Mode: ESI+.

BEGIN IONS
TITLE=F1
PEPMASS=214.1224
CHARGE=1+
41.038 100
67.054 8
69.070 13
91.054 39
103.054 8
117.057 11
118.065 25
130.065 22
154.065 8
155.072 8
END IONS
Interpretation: The ion is C14H16NO+. Likely class: Indoles and derivatives. Estimated probability 1.00. tR 9.1 min.
Assigned peaks: 154.065 C11H8N+; 130.065 C9H8N+; 118.065 C8H8N+; 117.057 C8H7N+•; 103.054 C8H7+; 91.054 C7H7+; 69.070 C5H9+; 67.054 C5H7+; 41.038 C3H5+

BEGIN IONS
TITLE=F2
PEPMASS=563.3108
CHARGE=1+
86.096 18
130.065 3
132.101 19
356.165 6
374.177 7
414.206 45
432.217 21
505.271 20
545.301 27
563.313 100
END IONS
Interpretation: Likely formula C33H42N2O6 ([M+H]+, ion C33H43N2O6+). Estimated probability 0.98. tR 9.2 min.
Assigned peaks: 563.313 precursor; 545.301 C33H41N2O5+; 432.217 C27H30NO4+; 414.206 C27H28NO3+; 132.101 C6H14NO2+; 130.065 C9H8N+; 86.096 C5H12N+

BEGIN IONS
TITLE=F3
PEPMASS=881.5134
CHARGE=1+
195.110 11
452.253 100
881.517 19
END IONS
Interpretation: No confident match or formula. tR 9.3 min.

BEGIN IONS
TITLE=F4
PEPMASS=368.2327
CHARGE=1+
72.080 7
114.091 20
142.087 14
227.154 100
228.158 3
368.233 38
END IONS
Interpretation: Likely formula C22H29N3O2 ([M+H]+, ion C22H30N3O2+). Estimated probability 0.98. tR 9.6 min.
Assigned peaks: 368.233 precursor; 227.154 C15H19N2+; 142.087 C7H12NO2+; 114.091 C6H12NO+; 72.080 C4H10N+

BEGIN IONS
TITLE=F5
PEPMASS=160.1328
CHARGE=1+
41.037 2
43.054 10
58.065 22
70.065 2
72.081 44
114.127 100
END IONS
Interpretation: The ion is C8H18NO2+. Estimated probability 1.00. tR 9.6 min.
Assigned peaks: 114.127 C7H16N+; 72.081 C4H10N+; 58.065 C3H8N+; 43.054 C3H7+

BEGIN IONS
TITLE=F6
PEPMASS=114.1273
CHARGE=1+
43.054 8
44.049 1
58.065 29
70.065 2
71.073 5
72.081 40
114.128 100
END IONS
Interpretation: The ion is C7H16N+. May be an in-source fragment. Estimated probability 1.00. tR 9.6 min.
Assigned peaks: 114.128 precursor; 72.081 C4H10N+; 70.065 C4H8N+; 58.065 C3H8N+; 43.054 C3H7+

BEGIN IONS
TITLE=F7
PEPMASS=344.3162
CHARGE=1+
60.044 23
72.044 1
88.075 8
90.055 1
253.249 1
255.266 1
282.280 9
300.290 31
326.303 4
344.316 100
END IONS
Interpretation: The ion is C20H42NO3+. Estimated probability 0.98. tR 10.1 min.
Chance of each structure for C20H41NO3 [M+H]+: 4-(hydroxymethyl)-2-methyl-6-tetradecyl-1,3-oxazinan-5-ol, CCCCCCCCCCCCCCC1OC(C)NC(CO)C1O: 0.39; not listed: 0.61
Assigned peaks: 344.316 precursor; 300.290 C18H38NO2+; 88.075 C4H10NO+; 60.044 C2H6NO+

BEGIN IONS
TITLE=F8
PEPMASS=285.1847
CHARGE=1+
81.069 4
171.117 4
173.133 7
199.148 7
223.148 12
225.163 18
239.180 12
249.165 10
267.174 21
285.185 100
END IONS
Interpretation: The ion is C19H25O2+. Estimated probability 1.00. tR 10.2 min.
Chance of each structure for C19H28O4 [M+H-2H2O]+: Monacolin J, CC1C=C2C=CC(C)C(CCC3CC(O)CC(=O)O3)C2C(O)C1: 0.23; not listed: 0.77
Assigned peaks: 285.185 precursor; 267.174 C19H23O+; 239.180 C18H23+; 225.163 C17H21+; 223.148 C17H19+; 199.148 C15H19+; 173.133 C13H17+; 171.117 C13H15+; 81.069 C6H9+

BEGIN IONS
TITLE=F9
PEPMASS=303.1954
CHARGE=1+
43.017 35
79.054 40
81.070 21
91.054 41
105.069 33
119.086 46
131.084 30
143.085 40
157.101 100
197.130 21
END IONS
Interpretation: The ion is C19H27O3+. Estimated probability 0.96. tR 10.3 min.
Assigned peaks: 157.101 C12H13+; 143.085 C11H11+; 119.086 C9H11+; 105.069 C8H9+; 91.054 C7H7+; 81.070 C6H9+; 79.054 C6H7+; 43.017 C2H3O+

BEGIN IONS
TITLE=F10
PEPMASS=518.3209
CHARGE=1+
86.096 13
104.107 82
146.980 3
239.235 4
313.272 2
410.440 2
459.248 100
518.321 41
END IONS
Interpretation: C24H50NO7P, seen as [M+Na]+: LPC 16:0. tR 10.7 min.
Assigned peaks: 518.321 precursor; 459.248 C21H41NaO7P+; 313.272 C19H37O3+; 104.107 C5H14NO+; 86.096 C5H12N+

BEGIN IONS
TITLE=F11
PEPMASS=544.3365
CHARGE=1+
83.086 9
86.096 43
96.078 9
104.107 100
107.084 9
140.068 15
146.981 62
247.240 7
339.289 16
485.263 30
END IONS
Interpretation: Level 3: C26H52NO7P | [M+Na]+ | LPC 18:1 or isomer. Double-bond position and branching are not determined. tR 11.0 min.
Assigned peaks: 485.263 C23H43NaO7P+; 339.289 C21H39O3+; 146.981 C2H5NaO4P+; 104.107 C5H14NO+; 86.096 C5H12N+; 83.086 C6H11+

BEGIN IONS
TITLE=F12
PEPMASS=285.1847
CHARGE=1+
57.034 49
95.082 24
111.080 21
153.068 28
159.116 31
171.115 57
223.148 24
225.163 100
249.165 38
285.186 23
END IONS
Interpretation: The ion is C19H25O2+. Estimated probability 0.95. tR 11.2 min.
Chance of each structure for C19H28O4 [M+H-2H2O]+: Monacolin J, CC1C=C2C=CC(C)C(CCC3CC(O)CC(=O)O3)C2C(O)C1: 0.29; not listed: 0.71
Assigned peaks: 285.186 precursor; 225.163 C17H21+; 223.148 C17H19+; 159.116 C12H15+; 111.080 C7H11O+

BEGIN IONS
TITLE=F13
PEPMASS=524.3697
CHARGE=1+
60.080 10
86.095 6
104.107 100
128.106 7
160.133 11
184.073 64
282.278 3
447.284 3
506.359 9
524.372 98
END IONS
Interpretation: Lipid: LPC 18:0 (C26H54NO7P, [M+H]+). tR 11.6 min.
Assigned peaks: 524.372 precursor; 506.359 C26H53NO6P+; 184.073 C5H15NO4P+; 160.133 C8H18NO2+; 128.106 C7H14NO+; 104.107 C5H14NO+; 60.080 C3H10N+

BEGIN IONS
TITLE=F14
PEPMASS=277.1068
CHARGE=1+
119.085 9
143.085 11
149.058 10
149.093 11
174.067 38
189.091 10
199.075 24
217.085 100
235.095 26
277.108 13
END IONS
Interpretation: Likely formula C15H16O5 ([M+H]+, ion C15H17O5+). Estimated probability 0.86. tR 11.9 min.
Assigned peaks: 277.108 precursor; 235.095 C13H15O4+; 217.085 C13H13O3+; 199.075 C13H11O2+; 189.091 C12H13O2+; 174.067 C11H10O2+•; 143.085 C11H11+; 119.085 C9H11+

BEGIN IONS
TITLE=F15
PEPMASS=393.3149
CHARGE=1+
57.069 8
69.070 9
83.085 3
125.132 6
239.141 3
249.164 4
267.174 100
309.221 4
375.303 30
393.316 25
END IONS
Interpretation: The ion is C28H41O+. Estimated probability 0.98. tR 12.0 min.
Assigned peaks: 393.316 precursor; 375.303 C28H39+; 267.174 C19H23O+; 125.132 C9H17+; 69.070 C5H9+; 57.069 C4H9+

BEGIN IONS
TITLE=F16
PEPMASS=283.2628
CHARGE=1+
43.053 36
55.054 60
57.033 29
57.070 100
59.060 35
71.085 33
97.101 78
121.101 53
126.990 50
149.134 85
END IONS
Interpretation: The ion is C18H35O2+. Estimated probability 0.98. tR 13.4 min.
Assigned peaks: 121.101 C9H13+; 97.101 C7H13+; 71.085 C5H11+; 57.070 C4H9+; 57.033 C3H5O+; 55.054 C4H7+; 43.053 C3H7+

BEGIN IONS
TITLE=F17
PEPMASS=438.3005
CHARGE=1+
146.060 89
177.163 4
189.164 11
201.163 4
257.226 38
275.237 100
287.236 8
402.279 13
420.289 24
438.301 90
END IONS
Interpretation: Likely formula C28H39NO3 ([M+H]+, ion C28H40NO3+). Estimated probability 0.85. tR 13.5 min.
Assigned peaks: 438.301 precursor; 420.289 C28H38NO2+; 402.279 C28H36NO+; 287.236 C20H31O+; 275.237 C19H31O+; 257.226 C19H29+; 201.163 C15H21+; 189.164 C14H21+; 177.163 C13H21+; 146.060 C9H8NO+

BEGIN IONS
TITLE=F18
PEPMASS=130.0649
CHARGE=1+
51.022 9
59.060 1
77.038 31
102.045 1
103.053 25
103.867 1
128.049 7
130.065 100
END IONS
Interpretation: The ion is C9H8N+. Estimated probability 1.00. tR 13.5 min.
Assigned peaks: 130.065 precursor; 103.053 C8H7+; 77.038 C6H5+; 51.022 C4H3+

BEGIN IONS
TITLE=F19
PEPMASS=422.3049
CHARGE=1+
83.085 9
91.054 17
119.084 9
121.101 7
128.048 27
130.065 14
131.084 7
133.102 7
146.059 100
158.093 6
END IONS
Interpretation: The ion is C28H40NO2+. Estimated probability 0.96. tR 13.8 min.
Assigned peaks: 146.059 C9H8NO+; 133.102 C10H13+; 130.065 C9H8N+; 121.101 C9H13+; 91.054 C7H7+; 83.085 C6H11+

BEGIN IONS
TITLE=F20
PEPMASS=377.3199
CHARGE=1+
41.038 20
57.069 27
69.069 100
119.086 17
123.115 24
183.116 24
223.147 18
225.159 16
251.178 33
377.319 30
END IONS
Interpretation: The ion is C28H41+. Estimated probability 0.93. tR 14.8 min.
Assigned peaks: 377.319 precursor; 251.178 C19H23+; 223.147 C17H19+; 183.116 C14H15+; 119.086 C9H11+; 69.069 C5H9+; 57.069 C4H9+; 41.038 C3H5+

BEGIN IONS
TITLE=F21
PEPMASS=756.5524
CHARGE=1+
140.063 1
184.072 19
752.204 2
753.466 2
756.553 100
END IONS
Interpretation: The ion is C42H79NO8P+. Estimated probability 0.93. tR 14.8 min.
Assigned peaks: 756.553 precursor; 184.072 C9H12O4+•

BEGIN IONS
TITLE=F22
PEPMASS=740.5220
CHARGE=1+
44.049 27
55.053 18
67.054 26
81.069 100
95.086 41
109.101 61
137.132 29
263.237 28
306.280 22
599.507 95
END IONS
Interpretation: Likely formula C41H74NO8P ([M+H]+, ion C41H75NO8P+). Estimated probability 0.94. tR 14.8 min.
Assigned peaks: 263.237 C18H31O+; 137.132 C10H17+; 109.101 C8H13+; 95.086 C7H11+; 81.069 C6H9+; 67.054 C5H7+; 55.053 C4H7+; 44.049 C2H6N+

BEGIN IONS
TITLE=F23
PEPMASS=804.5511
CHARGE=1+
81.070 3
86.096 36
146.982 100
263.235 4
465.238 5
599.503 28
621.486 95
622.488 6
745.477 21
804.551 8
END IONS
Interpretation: The ion is C44H80NNaO8P+. Estimated probability 0.96. tR 14.9 min.
Assigned peaks: 804.551 precursor; 745.477 C41H71NaO8P+; 599.503 C39H67O4+; 146.982 C2H5NaO4P+; 86.096 C5H12N+

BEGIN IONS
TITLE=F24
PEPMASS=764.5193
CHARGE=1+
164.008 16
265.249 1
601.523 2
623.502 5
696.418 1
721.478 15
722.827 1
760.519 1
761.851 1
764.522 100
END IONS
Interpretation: Likely formula C41H76NO8P ([M+Na]+, ion C41H76NNaO8P+). Likely class: Glycerophospholipids. Estimated probability 0.96. tR 15.2 min.
Assigned peaks: 764.522 precursor; 721.478 C39H71NaO8P+; 265.249 C16H34NaO+; 164.008 C2H8NNaO4P+

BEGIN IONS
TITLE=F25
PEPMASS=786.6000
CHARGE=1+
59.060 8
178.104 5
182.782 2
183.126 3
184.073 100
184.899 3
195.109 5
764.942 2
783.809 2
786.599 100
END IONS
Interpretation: PC 36:2, C44H84NO8P, [M+H]+; phosphatidylcholine by its class-specific fragments. tR 15.6 min.
Assigned peaks: 786.599 precursor; 184.073 C5H15NO4P+

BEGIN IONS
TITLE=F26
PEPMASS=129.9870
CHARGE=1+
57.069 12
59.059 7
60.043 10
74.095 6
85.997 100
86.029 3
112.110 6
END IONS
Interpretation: No annotation. tR 15.9 min.

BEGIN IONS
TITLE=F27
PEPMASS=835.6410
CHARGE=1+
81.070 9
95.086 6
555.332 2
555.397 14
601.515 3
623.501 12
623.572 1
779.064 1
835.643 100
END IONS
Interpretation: Unknown. tR 18.0 min.

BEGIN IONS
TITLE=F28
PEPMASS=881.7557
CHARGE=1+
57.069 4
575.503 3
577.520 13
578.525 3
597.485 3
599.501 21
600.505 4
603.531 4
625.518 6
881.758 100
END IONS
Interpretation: Likely formula C55H102O6 ([M+Na]+, ion C55H102NaO6+). Estimated probability 0.91. tR 18.5 min.
Assigned peaks: 881.758 precursor; 597.485 C37H66NaO4+; 577.520 C37H69O4+; 575.503 C37H67O4+; 57.069 C4H9+

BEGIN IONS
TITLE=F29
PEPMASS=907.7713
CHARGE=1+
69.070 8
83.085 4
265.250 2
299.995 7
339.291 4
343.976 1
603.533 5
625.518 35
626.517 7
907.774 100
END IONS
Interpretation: Best ion formula, uncertain: C57H104NaO6+. tR 18.7 min.
Assigned peaks: 907.774 precursor; 625.518 C41H69O4+; 265.250 C16H34NaO+; 83.085 C6H11+; 69.070 C5H9+

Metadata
Organism: Aspergillus section Flavi
Mass spectrometer: Agilent Quadrupole Time-of-Flight LC/MS
Sample metadata: extract: isopropanol:ethyl acetate (1:3) with 1% formic acid; material: agar culture plugs; time: 7 days; medium: Czapek yeast agar (CYA)
Project: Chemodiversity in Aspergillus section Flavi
